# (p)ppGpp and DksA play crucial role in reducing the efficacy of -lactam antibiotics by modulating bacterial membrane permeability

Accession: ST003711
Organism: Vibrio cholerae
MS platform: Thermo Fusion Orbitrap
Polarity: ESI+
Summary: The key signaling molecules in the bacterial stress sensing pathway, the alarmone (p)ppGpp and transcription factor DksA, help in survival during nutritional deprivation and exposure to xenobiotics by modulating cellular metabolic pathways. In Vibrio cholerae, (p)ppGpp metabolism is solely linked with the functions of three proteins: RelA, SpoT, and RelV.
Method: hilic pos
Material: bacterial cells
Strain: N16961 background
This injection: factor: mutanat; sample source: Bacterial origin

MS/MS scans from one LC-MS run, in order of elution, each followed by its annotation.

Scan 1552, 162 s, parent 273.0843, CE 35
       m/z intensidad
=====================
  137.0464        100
Composition C10H9N8O2+; not identified further.
Peaks:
- 137.0464 = C5H5N4O+

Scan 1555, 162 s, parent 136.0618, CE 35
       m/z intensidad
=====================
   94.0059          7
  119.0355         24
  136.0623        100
Composition C5H6N5+; not identified further.
Peaks:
- 136.0623 = C5H6N5+ (precursor)
- 119.0355 = C5H3N4+ (NH3 lost)

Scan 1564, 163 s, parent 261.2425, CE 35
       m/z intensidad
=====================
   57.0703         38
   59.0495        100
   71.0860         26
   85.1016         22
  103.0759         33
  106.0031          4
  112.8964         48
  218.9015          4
C15H33O3+; most likely C15H32O3 as [M+H]+. No structure assigned. Class: Organooxygen compounds.
Peaks:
- 103.0759 = C5H11O2+
- 85.1016 = C6H13+
- 71.0860 = C5H11+
- 59.0495 = C3H7O+
- 57.0703 = C4H9+
Chance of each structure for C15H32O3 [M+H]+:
- 1-[2-(2-methoxyethoxy)ethoxy]decane, CCCCCCCCCCOCCOCCOC (0.45)
- none of these (0.55)

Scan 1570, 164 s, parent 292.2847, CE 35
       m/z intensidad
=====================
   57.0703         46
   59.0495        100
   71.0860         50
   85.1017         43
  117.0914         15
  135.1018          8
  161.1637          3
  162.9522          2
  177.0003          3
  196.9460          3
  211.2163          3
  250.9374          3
C16H38NO3+; most likely C16H34O3 as [M+NH4]+. No structure assigned.
Peaks:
- 135.1018 = C6H15O3+
- 117.0914 = C6H13O2+
- 85.1017 = C6H13+
- 71.0860 = C5H11+
- 59.0495 = C3H7O+
- 57.0703 = C4H9+

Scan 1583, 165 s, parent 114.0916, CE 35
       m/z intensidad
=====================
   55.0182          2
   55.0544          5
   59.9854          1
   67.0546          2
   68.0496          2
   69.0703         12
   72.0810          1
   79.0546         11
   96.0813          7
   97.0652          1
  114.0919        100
Composition C6H12NO+; not identified further.
Peaks:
- 114.0919 = C6H12NO+ (precursor)
- 97.0652 = C6H9O+ (NH3 lost)
- 96.0813 = C6H10N+ (H2O lost)
- 79.0546 = C6H7+ (H2O + NH3 lost)
- 72.0810 = C4H10N+ (C2H2O lost)
- 69.0703 = C5H9+ (CH3NO lost)
- 68.0496 = C4H6N+ (C2H6O lost)
- 67.0546 = C5H7+ (CH5NO lost)
- 55.0544 = C4H7+ (C2H5NO lost)
- 55.0182 = C3H3O+ (C3H9N lost)

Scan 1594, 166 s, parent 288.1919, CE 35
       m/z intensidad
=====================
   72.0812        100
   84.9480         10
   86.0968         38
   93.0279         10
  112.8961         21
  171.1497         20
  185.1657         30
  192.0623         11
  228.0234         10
C13H26N3O4+; most likely C13H25N3O4 as [M+H]+. No structure assigned.
Peaks:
- 185.1657 = C10H21N2O+
- 171.1497 = C9H19N2O+
- 86.0968 = C5H12N+
- 72.0812 = C4H10N+
Chance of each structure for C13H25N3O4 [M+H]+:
- Val-Val-Ala, CC(NC(=O)C(NC(=O)C(N)C(C)C)C(C)C)C(=O)O (0.27)
- Val-Ala-Val, CC(NC(=O)C(N)C(C)C)C(=O)NC(C(=O)O)C(C)C (0.07)
- none of these (0.66)

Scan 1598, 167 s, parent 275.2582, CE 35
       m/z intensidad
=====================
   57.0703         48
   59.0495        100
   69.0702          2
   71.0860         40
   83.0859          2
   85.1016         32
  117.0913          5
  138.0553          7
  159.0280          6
C16H35O3+; most likely C16H34O3 as [M+H]+. No structure assigned.
Peaks:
- 117.0913 = C6H13O2+
- 85.1016 = C6H13+
- 71.0860 = C5H11+
- 59.0495 = C3H7O+
- 57.0703 = C4H9+
Chance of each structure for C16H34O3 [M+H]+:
- 1-(1-decoxypropan-2-yloxy)propan-2-ol, CCCCCCCCCCOCC(C)OCC(C)O (0.11)
- CC(C)CCCC(C)CCOCC(C)OCC(C)O (in silico) (0.08)
- none of these (0.81)

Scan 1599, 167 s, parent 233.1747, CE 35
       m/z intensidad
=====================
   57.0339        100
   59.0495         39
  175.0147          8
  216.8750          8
Composition C12H25O4+; not identified further.
Peaks:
- 59.0495 = C3H7O+
- 57.0339 = C3H5O+
Chance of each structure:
- CC=COC(C)COCC(C)OCC(C)O as [M+H]+ (in silico) (0.07)
- 3-[3-(3-prop-2-enoxypropoxy)propoxy]propan-1-ol, C=CCOCCCOCCCOCCCO as [M+H]+ (0.05)
- Tetrapropylene glycol, CC(O)COC(C)COC(C)COC(C)CO as [M+H-H2O]+ (0.05)
- none of these (0.83)

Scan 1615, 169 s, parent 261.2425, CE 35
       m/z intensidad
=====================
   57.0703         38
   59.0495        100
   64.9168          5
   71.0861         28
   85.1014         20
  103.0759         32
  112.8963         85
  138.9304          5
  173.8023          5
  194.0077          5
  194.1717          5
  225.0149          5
C15H33O3+; most likely C15H32O3 as [M+H]+. No structure assigned. Class: Organooxygen compounds.
Peaks:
- 103.0759 = C5H11O2+
- 85.1014 = C6H13+
- 71.0861 = C5H11+
- 59.0495 = C3H7O+
- 57.0703 = C4H9+
Chance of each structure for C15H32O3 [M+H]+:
- 1-[2-(2-methoxyethoxy)ethoxy]decane, CCCCCCCCCCOCCOCCOC (0.45)
- none of these (0.55)

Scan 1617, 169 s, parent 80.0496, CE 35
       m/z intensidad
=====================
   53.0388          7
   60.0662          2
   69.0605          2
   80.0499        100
Composition C5H6N+; not identified further. Possibly formed in the source.
Peaks:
- 80.0499 = C5H6N+ (precursor)
- 53.0388 = C4H5+ (HCN lost)

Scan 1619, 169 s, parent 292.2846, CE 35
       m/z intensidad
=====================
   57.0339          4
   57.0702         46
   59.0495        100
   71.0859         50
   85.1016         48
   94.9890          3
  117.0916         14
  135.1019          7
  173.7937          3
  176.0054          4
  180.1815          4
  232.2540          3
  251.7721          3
C16H38NO3+; most likely C16H34O3 as [M+NH4]+. No structure assigned.
Peaks:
- 135.1019 = C6H15O3+
- 117.0916 = C6H13O2+
- 85.1016 = C6H13+
- 71.0859 = C5H11+
- 59.0495 = C3H7O+
- 57.0702 = C4H9+
- 57.0339 = C3H5O+

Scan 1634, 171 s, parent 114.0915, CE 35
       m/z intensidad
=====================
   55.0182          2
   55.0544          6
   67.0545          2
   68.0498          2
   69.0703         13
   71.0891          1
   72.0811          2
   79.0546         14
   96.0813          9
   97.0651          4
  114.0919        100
Composition C6H12NO+; not identified further.
Peaks:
- 114.0919 = C6H12NO+ (precursor)
- 97.0651 = C6H9O+ (NH3 lost)
- 96.0813 = C6H10N+ (H2O lost)
- 79.0546 = C6H7+ (H2O + NH3 lost)
- 72.0811 = C4H10N+ (C2H2O lost)
- 69.0703 = C5H9+ (CH3NO lost)
- 68.0498 = C4H6N+ (C2H6O lost)
- 67.0545 = C5H7+ (CH5NO lost)
- 55.0544 = C4H7+ (C2H5NO lost)
- 55.0182 = C3H3O+ (C3H9N lost)
